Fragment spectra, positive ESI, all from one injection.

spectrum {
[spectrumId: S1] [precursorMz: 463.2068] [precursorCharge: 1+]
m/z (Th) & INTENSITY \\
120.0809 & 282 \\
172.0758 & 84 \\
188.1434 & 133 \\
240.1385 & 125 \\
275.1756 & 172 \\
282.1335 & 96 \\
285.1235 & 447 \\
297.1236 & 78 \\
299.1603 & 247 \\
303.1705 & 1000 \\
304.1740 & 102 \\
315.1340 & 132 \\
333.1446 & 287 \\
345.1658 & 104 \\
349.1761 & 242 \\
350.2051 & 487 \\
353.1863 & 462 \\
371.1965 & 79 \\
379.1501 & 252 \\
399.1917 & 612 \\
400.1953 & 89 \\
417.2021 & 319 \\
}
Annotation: C23H31N2O8+; most likely C23H30N2O8 as [M+H]+. No structure assigned. Estimated probability 0.98. Elutes at 229 s.
Assigned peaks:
- 172.0758: C11H10NO+
- 188.1434: C13H18N+
- 240.1385: C16H18NO+
- 275.1756: C16H23N2O2+
- 282.1335: C14H20NO5+
- 285.1235: C16H17N2O3+
- 297.1236: C17H17N2O3+
- 299.1603: C14H23N2O5+
- 303.1705: C17H23N2O3+
- 315.1340: C17H19N2O4+
- 333.1446: C17H21N2O5+
- 345.1658: C15H25N2O7+
- 349.1761: C18H25N2O5+
- 353.1863: C21H25N2O3+
- 371.1965: C21H27N2O4+ (C2H4O4 lost)
- 379.1501: C18H23N2O7+ (C5H8O lost)
- 399.1917: C22H27N2O5+ (CH2O2 + H2O lost)
- 417.2021: C22H29N2O6+ (CH2O2 lost)

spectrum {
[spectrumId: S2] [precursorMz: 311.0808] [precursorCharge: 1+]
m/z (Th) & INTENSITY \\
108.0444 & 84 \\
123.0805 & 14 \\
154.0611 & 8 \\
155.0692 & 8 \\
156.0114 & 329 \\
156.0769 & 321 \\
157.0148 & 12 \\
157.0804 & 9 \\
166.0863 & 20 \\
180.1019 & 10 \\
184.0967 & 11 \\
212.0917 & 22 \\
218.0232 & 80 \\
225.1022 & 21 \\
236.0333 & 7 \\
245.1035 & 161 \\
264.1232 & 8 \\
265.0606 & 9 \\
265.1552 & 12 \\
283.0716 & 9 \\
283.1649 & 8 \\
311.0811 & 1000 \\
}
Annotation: Sulfadimethoxine, C12H14N4O4S, [M+H]+, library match (level 2). SMILES c1cc(S(=O)(=O)Nc2cc(OC)nc(OC)n2)ccc1N. Belongs to Benzenoids / Benzene and substituted derivatives. Elutes at 233 s.
Assigned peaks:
- 108.0444: C6H6NO+
- 156.0114: C6H6NO2S+
- 156.0769: C6H10N3O2+
- 218.0232: C6H8N3O4S+ (C6H7N lost)
- 245.1035: C12H13N4O2+ (H2O2S lost)
- 311.0811: C12H15N4O4S+ precursor

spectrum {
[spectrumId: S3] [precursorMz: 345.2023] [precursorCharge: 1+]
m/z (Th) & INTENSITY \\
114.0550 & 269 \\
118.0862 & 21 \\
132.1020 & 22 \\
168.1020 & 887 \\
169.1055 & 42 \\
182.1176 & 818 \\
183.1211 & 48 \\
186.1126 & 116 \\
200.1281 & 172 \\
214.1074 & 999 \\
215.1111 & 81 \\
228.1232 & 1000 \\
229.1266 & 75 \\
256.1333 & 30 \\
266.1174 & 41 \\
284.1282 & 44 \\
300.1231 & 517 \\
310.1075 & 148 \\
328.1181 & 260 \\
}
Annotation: C16H29N2O6+; most likely C16H28N2O6 as [M+H]+. No structure assigned. Likely class: Carboxylic acids and derivatives. Estimated probability 1.00. Elutes at 234 s.
Assigned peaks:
- 114.0550: C5H8NO2+
- 168.1020: C9H14NO2+
- 182.1176: C10H16NO2+
- 186.1126: C9H16NO3+
- 200.1281: C10H18NO3+
- 214.1074: C10H16NO4+
- 228.1232: C11H18NO4+

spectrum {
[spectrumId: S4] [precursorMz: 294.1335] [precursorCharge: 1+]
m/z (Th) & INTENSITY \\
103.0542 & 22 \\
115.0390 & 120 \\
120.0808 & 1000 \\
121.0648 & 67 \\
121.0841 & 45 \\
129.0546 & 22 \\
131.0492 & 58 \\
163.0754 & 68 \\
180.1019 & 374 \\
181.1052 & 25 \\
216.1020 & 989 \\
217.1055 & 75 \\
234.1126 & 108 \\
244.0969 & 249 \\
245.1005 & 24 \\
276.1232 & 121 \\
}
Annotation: C15H20NO5+; most likely C15H19NO5 as [M+H]+. No structure assigned. Likely class: Carboxylic acids and derivatives. Estimated probability 1.00. Elutes at 236 s.
Assigned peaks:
- 115.0390: C5H7O3+
- 121.0648: C8H9O+
- 131.0492: C9H7O+
- 163.0754: C10H11O2+
- 180.1019: C10H14NO2+
- 216.1020: C13H14NO2+ (C2H6O3 lost)
- 234.1126: C13H16NO3+ (C2H4O2 lost)
- 244.0969: C14H14NO3+ (CH6O2 lost)
- 276.1232: C15H18NO4+ (H2O lost)
Possible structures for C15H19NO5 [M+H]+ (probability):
- 6% COC(=O)C(Cc1ccccc1)NC(=O)CC(C)C(=O)O
- 5% COC(=O)C(Cc1ccccc1)NC(=O)CCCC(=O)O
- 5% COC(=O)C(Cc1ccccc1)NC(=O)C(C)CC(=O)O
- 84% other

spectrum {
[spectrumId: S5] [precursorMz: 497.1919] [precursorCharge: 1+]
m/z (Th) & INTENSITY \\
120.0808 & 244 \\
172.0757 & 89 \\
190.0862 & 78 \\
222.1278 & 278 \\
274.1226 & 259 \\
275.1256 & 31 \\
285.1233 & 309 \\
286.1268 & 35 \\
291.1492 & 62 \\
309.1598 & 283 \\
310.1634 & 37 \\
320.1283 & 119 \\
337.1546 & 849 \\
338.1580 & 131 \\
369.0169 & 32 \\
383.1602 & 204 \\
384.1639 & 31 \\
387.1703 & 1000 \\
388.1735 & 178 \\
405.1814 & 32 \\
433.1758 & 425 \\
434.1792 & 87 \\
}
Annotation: C26H29N2O8+; most likely C26H28N2O8 as [M+H]+. No structure assigned. Likely class: Carboxylic acids and derivatives. Estimated probability 0.95. Elutes at 237 s.
Assigned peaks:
- 172.0757: C11H10NO+
- 190.0862: C11H12NO2+
- 222.1278: C16H16N+
- 274.1226: C19H16NO+
- 285.1233: C16H17N2O3+
- 291.1492: C19H19N2O+
- 309.1598: C19H21N2O2+
- 320.1283: C20H18NO3+
- 337.1546: C20H21N2O3+
- 383.1602: C21H23N2O5+
- 387.1703: C24H23N2O3+
- 433.1758: C25H25N2O5+ (CH2O2 + H2O lost)

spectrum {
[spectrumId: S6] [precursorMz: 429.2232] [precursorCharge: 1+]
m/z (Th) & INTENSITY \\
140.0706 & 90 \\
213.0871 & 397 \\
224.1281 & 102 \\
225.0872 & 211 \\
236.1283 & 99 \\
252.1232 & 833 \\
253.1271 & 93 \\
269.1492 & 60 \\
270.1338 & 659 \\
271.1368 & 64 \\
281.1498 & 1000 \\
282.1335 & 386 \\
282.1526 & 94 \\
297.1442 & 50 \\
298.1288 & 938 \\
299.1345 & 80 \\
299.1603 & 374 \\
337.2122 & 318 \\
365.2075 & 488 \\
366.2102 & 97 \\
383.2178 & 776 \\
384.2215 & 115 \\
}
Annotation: C20H33N2O8+; most likely C20H32N2O8 as [M+H]+. No structure assigned. Estimated probability 0.94. Elutes at 238 s.
Assigned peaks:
- 140.0706: C7H10NO2+
- 213.0871: C9H13N2O4+
- 224.1281: C12H18NO3+
- 225.0872: C10H13N2O4+
- 236.1283: C13H18NO3+
- 252.1232: C13H18NO4+
- 269.1492: C13H21N2O4+
- 270.1338: C13H20NO5+
- 281.1498: C14H21N2O4+
- 282.1335: C14H20NO5+
- 297.1442: C14H21N2O5+
- 298.1288: C14H20NO6+
- 299.1603: C14H23N2O5+
- 337.2122: C18H29N2O4+ (C2H4O4 lost)
- 365.2075: C19H29N2O5+ (CH2O2 + H2O lost)
- 383.2178: C19H31N2O6+ (CH2O2 lost)

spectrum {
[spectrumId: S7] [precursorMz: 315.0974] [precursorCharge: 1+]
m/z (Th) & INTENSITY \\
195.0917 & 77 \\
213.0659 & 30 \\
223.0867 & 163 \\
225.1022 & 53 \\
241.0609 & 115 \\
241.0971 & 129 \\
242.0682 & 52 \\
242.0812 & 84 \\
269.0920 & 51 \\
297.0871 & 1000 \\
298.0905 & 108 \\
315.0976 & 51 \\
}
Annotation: C16H15N2O5+; most likely C16H14N2O5 as [M+H]+. No structure assigned. Estimated probability 0.97. Elutes at 243 s.
Assigned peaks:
- 195.0917: C13H11N2+
- 223.0867: C14H11N2O+ (C2H4O4 lost)
- 225.1022: C14H13N2O+ (C2H2O4 lost)
- 241.0609: C13H9N2O3+ (C3H6O2 lost)
- 241.0971: C14H13N2O2+ (C2H2O3 lost)
- 242.0812: C14H12NO3+ (C2H3NO2 lost)
- 269.0920: C15H13N2O3+ (CH2O2 lost)
- 297.0871: C16H13N2O4+ (H2O lost)
- 315.0976: C16H15N2O5+ precursor

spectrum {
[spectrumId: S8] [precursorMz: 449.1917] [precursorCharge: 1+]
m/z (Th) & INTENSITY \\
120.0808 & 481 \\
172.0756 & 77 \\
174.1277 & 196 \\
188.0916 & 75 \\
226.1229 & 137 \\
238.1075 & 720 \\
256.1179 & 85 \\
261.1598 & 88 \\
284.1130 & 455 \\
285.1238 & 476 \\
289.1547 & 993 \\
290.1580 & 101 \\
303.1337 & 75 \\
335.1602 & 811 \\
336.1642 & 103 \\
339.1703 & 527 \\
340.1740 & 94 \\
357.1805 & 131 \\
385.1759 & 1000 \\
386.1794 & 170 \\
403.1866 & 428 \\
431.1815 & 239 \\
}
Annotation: C22H29N2O8+; most likely C22H28N2O8 as [M+H]+. No structure assigned. Estimated probability 0.99. Elutes at 246 s.
Assigned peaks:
- 172.0756: C11H10NO+
- 174.1277: C12H16N+
- 188.0916: C8H14NO4+
- 226.1229: C15H16NO+
- 238.1075: C12H16NO4+
- 256.1179: C12H18NO5+
- 261.1598: C15H21N2O2+
- 284.1130: C13H18NO6+
- 285.1238: C16H17N2O3+
- 289.1547: C16H21N2O3+
- 303.1337: C16H19N2O4+
- 335.1602: C17H23N2O5+
- 339.1703: C20H23N2O3+
- 357.1805: C20H25N2O4+ (C2H4O4 lost)
- 385.1759: C21H25N2O5+ (CH2O2 + H2O lost)
- 403.1866: C21H27N2O6+ (CH2O2 lost)
- 431.1815: C22H27N2O7+ (H2O lost)

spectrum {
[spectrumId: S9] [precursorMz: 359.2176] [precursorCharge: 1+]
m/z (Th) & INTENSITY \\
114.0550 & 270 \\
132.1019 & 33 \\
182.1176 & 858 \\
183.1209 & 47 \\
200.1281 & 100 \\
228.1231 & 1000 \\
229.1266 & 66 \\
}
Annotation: C17H31N2O6+; most likely C17H30N2O6 as [M+H]+. No structure assigned. Estimated probability 0.98. Elutes at 248 s.
Assigned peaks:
- 114.0550: C5H8NO2+
- 182.1176: C10H16NO2+
- 200.1281: C10H18NO3+
- 228.1231: C11H18NO4+

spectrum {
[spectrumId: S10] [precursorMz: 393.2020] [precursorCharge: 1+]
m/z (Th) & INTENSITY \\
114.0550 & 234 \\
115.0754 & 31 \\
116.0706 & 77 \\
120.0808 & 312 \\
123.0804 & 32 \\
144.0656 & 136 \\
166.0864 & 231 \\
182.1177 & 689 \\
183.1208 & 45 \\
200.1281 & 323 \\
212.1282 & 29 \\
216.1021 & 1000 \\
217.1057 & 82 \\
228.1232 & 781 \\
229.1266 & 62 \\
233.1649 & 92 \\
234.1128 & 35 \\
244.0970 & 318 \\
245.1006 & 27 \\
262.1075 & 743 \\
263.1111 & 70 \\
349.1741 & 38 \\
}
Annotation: C20H29N2O6+; most likely C20H28N2O6 as [M+H]+. No structure assigned. Likely class: Carboxylic acids and derivatives. Estimated probability 0.99. Elutes at 249 s.
Assigned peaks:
- 114.0550: C5H8NO2+
- 116.0706: C5H10NO2+
- 144.0656: C6H10NO3+
- 166.0864: C9H12NO2+
- 182.1177: C10H16NO2+
- 200.1281: C10H18NO3+
- 216.1021: C13H14NO2+
- 228.1232: C11H18NO4+
- 233.1649: C14H21N2O+
- 244.0970: C14H14NO3+
- 262.1075: C14H16NO4+

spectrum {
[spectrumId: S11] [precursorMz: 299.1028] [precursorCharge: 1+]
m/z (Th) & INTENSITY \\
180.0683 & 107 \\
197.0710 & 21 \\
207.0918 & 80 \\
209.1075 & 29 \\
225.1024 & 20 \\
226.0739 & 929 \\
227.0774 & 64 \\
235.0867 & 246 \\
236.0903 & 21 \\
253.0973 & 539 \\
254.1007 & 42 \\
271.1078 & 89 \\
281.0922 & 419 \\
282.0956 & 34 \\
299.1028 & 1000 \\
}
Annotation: C16H15N2O4+; most likely C16H14N2O4 as [M+H]+. No structure assigned. Likely class: Harmala alkaloids. Estimated probability 0.99. Elutes at 249 s.
Assigned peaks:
- 180.0683: C12H8N2+•
- 207.0918: C14H11N2+ (C2H4O4 lost)
- 226.0739: C13H10N2O2+•
- 235.0867: C15H11N2O+ (CH2O2 + H2O lost)
- 253.0973: C15H13N2O2+ (CH2O2 lost)
- 271.1078: C15H15N2O3+ (CO lost)
- 281.0922: C16H13N2O3+ (H2O lost)
- 299.1028: C16H15N2O4+ precursor
Possible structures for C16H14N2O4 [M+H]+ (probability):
- 15% CC(Cc1nc(C(=O)O)cc2c1[nH]c1ccccc12)C(=O)O (in silico)
- 3% O=C(O)CCCc1nc(C(=O)O)cc2c1[nH]c1ccccc12 (in silico)
- 82% other

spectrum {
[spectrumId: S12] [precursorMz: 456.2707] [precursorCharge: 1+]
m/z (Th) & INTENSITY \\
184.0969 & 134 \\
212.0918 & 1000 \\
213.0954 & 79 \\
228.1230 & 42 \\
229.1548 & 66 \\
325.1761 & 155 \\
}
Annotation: C22H38N3O7+; most likely C22H37N3O7 as [M+H]+. No structure assigned. Estimated probability 0.93. Elutes at 251 s.
Assigned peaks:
- 184.0969: C9H14NO3+
- 212.0918: C10H14NO4+
- 228.1230: C11H18NO4+
- 229.1548: C11H21N2O3+
- 325.1761: C16H25N2O5+

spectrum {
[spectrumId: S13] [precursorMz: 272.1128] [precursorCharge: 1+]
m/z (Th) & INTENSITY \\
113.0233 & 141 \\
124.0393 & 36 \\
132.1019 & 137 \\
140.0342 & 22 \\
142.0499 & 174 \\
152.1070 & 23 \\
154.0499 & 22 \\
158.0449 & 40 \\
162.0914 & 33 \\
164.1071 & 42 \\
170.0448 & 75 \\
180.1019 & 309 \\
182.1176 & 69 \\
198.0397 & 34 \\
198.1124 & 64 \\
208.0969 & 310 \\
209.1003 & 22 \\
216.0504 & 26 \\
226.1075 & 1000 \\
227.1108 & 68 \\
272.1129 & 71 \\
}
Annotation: Composition C12H18NO6+; not identified further. Estimated probability 1.00. Elutes at 253 s.
Assigned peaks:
- 113.0233: C5H5O3+
- 132.1019: C6H14NO2+
- 142.0499: C6H8NO3+
- 164.1071: C10H14NO+
- 170.0448: C7H8NO4+
- 180.1019: C10H14NO2+ (C2H4O4 lost)
- 182.1176: C10H16NO2+ (C2H2O4 lost)
- 198.1124: C10H16NO3+ (C2H2O3 lost)
- 208.0969: C11H14NO3+ (CH2O2 + H2O lost)
- 226.1075: C11H16NO4+ (CH2O2 lost)
- 272.1129: C12H18NO6+ precursor

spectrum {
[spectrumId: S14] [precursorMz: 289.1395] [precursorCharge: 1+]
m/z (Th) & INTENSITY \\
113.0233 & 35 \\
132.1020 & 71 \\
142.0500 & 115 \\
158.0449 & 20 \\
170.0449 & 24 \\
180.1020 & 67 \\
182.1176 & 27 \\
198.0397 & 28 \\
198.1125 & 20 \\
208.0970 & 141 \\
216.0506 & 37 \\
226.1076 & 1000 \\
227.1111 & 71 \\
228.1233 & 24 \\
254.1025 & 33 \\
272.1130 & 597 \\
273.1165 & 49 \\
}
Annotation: Composition C12H21N2O6+; not identified further. Estimated probability 1.00. Elutes at 253 s.
Assigned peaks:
- 132.1020: C6H14NO2+
- 142.0500: C6H8NO3+
- 180.1020: C10H14NO2+
- 208.0970: C11H14NO3+ (CH7NO3 lost)
- 226.1076: C11H16NO4+ (CH5NO2 lost)
- 272.1130: C12H18NO6+ (NH3 lost)

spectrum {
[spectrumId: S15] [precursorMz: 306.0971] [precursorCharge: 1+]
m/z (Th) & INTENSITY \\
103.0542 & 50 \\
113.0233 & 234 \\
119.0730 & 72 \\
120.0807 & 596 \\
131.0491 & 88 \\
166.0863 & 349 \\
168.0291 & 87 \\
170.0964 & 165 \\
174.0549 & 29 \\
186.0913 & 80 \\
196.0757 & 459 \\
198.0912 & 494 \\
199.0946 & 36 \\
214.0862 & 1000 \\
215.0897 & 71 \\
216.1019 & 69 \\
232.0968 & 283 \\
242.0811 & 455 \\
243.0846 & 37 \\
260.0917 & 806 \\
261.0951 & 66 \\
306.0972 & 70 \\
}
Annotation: Composition C15H16NO6+; not identified further. Likely class: Carboxylic acids and derivatives. Estimated probability 1.00. Elutes at 256 s.
Assigned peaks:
- 103.0542: C8H7+
- 113.0233: C5H5O3+
- 131.0491: C9H7O+
- 166.0863: C9H12NO2+
- 168.0291: C7H6NO4+
- 170.0964: C12H12N+
- 186.0913: C12H12NO+
- 196.0757: C13H10NO+
- 198.0912: C13H12NO+
- 214.0862: C13H12NO2+ (C2H4O4 lost)
- 216.1019: C13H14NO2+ (C2H2O4 lost)
- 232.0968: C13H14NO3+ (C2H2O3 lost)
- 242.0811: C14H12NO3+ (CH2O2 + H2O lost)
- 260.0917: C14H14NO4+ (CH2O2 lost)
- 306.0972: C15H16NO6+ precursor

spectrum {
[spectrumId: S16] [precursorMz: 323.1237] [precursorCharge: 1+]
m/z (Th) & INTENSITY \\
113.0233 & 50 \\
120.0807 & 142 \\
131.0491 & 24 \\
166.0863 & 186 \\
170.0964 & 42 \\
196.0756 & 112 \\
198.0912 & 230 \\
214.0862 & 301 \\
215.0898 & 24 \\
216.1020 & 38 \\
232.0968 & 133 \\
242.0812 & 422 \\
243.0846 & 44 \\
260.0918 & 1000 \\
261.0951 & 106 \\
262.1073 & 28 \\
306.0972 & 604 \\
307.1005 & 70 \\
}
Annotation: Composition C15H19N2O6+; not identified further. Estimated probability 1.00. Elutes at 256 s.
Assigned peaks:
- 113.0233: C5H5O3+
- 166.0863: C9H12NO2+
- 170.0964: C12H12N+
- 196.0756: C13H10NO+
- 198.0912: C13H12NO+
- 214.0862: C13H12NO2+
- 232.0968: C13H14NO3+ (C2H5NO3 lost)
- 242.0812: C14H12NO3+ (CH7NO3 lost)
- 260.0918: C14H14NO4+ (CH5NO2 lost)
- 306.0972: C15H16NO6+ (NH3 lost)

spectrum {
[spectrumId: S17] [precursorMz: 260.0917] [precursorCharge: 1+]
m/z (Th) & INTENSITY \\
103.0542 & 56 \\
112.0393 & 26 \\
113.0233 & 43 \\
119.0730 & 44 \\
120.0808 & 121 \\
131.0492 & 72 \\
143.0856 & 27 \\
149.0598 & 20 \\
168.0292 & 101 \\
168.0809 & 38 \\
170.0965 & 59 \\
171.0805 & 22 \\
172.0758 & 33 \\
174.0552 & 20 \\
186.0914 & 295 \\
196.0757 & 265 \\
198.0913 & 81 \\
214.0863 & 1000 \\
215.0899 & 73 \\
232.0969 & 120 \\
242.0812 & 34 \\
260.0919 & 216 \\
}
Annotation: Composition C14H14NO4+; not identified further. Likely class: Carboxylic acids and derivatives. Estimated probability 1.00. Elutes at 256 s.
Assigned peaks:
- 103.0542: C8H7+
- 113.0233: C5H5O3+
- 131.0492: C9H7O+
- 168.0292: C7H6NO4+ (C7H8 lost)
- 170.0965: C12H12N+ (C2H2O4 lost)
- 186.0914: C12H12NO+ (C2H2O3 lost)
- 196.0757: C13H10NO+ (CH2O2 + H2O lost)
- 198.0913: C13H12NO+ (CH2O3 lost)
- 214.0863: C13H12NO2+ (CH2O2 lost)
- 232.0969: C13H14NO3+ (CO lost)
- 260.0919: C14H14NO4+ precursor

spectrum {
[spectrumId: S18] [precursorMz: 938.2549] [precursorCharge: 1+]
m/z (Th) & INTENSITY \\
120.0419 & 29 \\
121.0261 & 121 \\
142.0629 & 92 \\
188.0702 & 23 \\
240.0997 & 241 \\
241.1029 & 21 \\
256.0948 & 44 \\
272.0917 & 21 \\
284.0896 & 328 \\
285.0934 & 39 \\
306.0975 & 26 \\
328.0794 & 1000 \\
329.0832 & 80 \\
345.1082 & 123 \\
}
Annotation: No annotation. Elutes at 257 s.

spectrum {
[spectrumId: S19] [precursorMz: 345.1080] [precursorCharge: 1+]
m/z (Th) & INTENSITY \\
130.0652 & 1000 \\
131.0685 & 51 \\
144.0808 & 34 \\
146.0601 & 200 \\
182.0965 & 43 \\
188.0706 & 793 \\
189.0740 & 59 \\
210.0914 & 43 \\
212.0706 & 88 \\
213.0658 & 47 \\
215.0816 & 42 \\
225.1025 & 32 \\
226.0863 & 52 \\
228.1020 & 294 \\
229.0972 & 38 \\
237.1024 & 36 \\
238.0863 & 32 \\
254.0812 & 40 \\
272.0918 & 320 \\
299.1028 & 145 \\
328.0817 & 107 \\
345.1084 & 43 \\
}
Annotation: C17H17N2O6+; most likely C17H16N2O6 as [M+H]+. No structure assigned. Estimated probability 0.99. Elutes at 257 s.
Assigned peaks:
- 130.0652: C9H8N+
- 146.0601: C9H8NO+
- 182.0965: C13H12N+
- 188.0706: C11H10NO2+
- 210.0914: C14H12NO+
- 212.0706: C13H10NO2+
- 213.0658: C12H9N2O2+
- 215.0816: C12H11N2O2+
- 226.0863: C14H12NO2+
- 228.1020: C14H14NO2+
- 254.0812: C15H12NO3+ (C2H5NO3 lost)
- 272.0918: C15H14NO4+ (C2H3NO2 lost)
- 299.1028: C16H15N2O4+ (CH2O2 lost)
- 328.0817: C17H14NO6+ (NH3 lost)
- 345.1084: C17H17N2O6+ precursor

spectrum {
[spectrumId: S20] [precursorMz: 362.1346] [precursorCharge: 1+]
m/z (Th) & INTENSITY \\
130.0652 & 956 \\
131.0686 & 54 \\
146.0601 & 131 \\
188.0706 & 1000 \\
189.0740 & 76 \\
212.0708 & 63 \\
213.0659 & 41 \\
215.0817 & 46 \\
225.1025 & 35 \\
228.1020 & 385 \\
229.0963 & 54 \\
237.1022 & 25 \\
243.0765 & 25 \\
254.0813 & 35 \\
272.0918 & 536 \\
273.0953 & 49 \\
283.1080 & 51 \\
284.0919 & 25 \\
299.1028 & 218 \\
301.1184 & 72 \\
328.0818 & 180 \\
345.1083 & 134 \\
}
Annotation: Composition C17H20N3O6+; not identified further. Estimated probability 0.99. Elutes at 257 s.
Assigned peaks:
- 130.0652: C9H8N+
- 146.0601: C9H8NO+
- 188.0706: C11H10NO2+
- 212.0708: C13H10NO2+
- 213.0659: C12H9N2O2+
- 215.0817: C12H11N2O2+
- 228.1020: C14H14NO2+
- 229.0963: C13H13N2O2+
- 272.0918: C15H14NO4+ (C2H6N2O2 lost)
- 283.1080: C16H15N2O3+ (CH5NO3 lost)
- 299.1028: C16H15N2O4+ (CH5NO2 lost)
- 301.1184: C16H17N2O4+ (CH3NO2 lost)
- 345.1083: C17H17N2O6+ (NH3 lost)

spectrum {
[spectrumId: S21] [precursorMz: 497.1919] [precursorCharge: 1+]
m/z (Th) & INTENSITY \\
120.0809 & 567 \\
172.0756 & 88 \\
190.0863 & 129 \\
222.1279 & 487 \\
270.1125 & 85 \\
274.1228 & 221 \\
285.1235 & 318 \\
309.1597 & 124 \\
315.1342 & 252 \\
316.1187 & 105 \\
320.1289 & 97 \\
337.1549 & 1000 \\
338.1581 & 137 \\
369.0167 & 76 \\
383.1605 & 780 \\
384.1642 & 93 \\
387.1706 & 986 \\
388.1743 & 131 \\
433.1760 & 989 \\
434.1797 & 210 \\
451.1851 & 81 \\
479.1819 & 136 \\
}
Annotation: Composition C26H29N2O8+; not identified further. Likely class: Carboxylic acids and derivatives. Estimated probability 0.97. Elutes at 260 s.
Assigned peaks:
- 172.0756: C11H10NO+
- 190.0863: C11H12NO2+
- 222.1279: C16H16N+
- 270.1125: C16H16NO3+
- 274.1228: C19H16NO+
- 285.1235: C16H17N2O3+
- 309.1597: C19H21N2O2+
- 315.1342: C17H19N2O4+
- 316.1187: C17H18NO5+
- 320.1289: C20H18NO3+
- 337.1549: C20H21N2O3+
- 383.1605: C21H23N2O5+
- 387.1706: C24H23N2O3+
- 433.1760: C25H25N2O5+ (CH2O2 + H2O lost)
- 451.1851: C25H27N2O6+ (CH2O2 lost)
- 479.1819: C26H27N2O7+ (H2O lost)

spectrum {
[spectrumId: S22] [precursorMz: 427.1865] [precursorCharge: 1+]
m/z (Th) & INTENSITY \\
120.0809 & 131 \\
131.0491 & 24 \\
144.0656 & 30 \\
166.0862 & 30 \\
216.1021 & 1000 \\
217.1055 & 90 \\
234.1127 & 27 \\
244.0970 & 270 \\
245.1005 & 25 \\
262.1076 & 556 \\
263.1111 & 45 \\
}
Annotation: C23H27N2O6+; most likely C23H26N2O6 as [M+H]+. No structure assigned. Likely class: Carboxylic acids and derivatives. Estimated probability 0.99. Elutes at 269 s.
Assigned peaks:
- 216.1021: C13H14NO2+
- 244.0970: C14H14NO3+
- 262.1076: C14H16NO4+
Possible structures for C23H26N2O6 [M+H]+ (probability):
- 12% O=C(CCCC(=O)NC(Cc1ccccc1)C(=O)O)NC(Cc1ccccc1)C(=O)O (in silico)
- 88% other

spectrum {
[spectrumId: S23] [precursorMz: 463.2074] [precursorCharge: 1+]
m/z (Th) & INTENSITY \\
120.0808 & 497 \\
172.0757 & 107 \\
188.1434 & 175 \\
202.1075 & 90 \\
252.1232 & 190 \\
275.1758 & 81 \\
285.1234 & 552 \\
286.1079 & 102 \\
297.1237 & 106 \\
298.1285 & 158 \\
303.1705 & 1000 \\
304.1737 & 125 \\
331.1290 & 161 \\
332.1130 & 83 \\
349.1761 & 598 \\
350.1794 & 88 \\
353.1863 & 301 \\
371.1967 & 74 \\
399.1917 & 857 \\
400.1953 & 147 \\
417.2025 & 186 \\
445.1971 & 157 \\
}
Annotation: C23H31N2O8+; most likely C23H30N2O8 as [M+H]+. No structure assigned. Likely class: Carboxylic acids and derivatives. Estimated probability 0.95. Elutes at 272 s.
Assigned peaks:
- 172.0757: C11H10NO+
- 188.1434: C13H18N+
- 202.1075: C9H16NO4+
- 252.1232: C13H18NO4+
- 275.1758: C16H23N2O2+
- 285.1234: C16H17N2O3+
- 286.1079: C16H16NO4+
- 297.1237: C17H17N2O3+
- 298.1285: C14H20NO6+
- 303.1705: C17H23N2O3+
- 331.1290: C17H19N2O5+
- 332.1130: C17H18NO6+
- 349.1761: C18H25N2O5+
- 353.1863: C21H25N2O3+
- 371.1967: C21H27N2O4+ (C2H4O4 lost)
- 399.1917: C22H27N2O5+ (CH2O2 + H2O lost)
- 417.2025: C22H29N2O6+ (CH2O2 lost)
- 445.1971: C23H29N2O7+ (H2O lost)

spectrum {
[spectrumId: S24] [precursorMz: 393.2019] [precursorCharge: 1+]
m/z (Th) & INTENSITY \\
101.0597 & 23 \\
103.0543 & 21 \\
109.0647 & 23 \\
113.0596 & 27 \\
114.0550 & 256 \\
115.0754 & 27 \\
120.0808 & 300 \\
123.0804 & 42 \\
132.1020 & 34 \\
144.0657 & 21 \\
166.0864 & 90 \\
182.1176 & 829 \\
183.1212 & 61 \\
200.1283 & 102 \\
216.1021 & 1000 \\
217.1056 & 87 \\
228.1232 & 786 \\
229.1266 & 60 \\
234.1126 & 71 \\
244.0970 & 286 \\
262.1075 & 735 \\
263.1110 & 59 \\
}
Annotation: C20H29N2O6+; most likely C20H28N2O6 as [M+H]+. No structure assigned. Likely class: Carboxylic acids and derivatives. Estimated probability 0.99. Elutes at 277 s.
Assigned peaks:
- 114.0550: C5H8NO2+
- 123.0804: C8H11O+
- 166.0864: C9H12NO2+
- 182.1176: C10H16NO2+
- 200.1283: C10H18NO3+
- 216.1021: C13H14NO2+
- 228.1232: C11H18NO4+
- 234.1126: C13H16NO3+
- 244.0970: C14H14NO3+
- 262.1075: C14H16NO4+

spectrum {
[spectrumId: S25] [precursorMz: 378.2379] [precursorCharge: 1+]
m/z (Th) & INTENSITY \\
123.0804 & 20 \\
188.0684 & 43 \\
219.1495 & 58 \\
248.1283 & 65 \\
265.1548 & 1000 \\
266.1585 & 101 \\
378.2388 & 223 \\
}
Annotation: No annotation. Elutes at 295 s.

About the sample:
Source: Streptomyces sp. BK561
Acquired on: Q Exactive
Medium: R2A
Extract: methanol-water (1:1)
Material: culture supernatant
Method: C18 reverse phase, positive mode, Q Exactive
Strain: Streptomyces sp. BK561
Dataset: Populus trees 153 microbial isolates
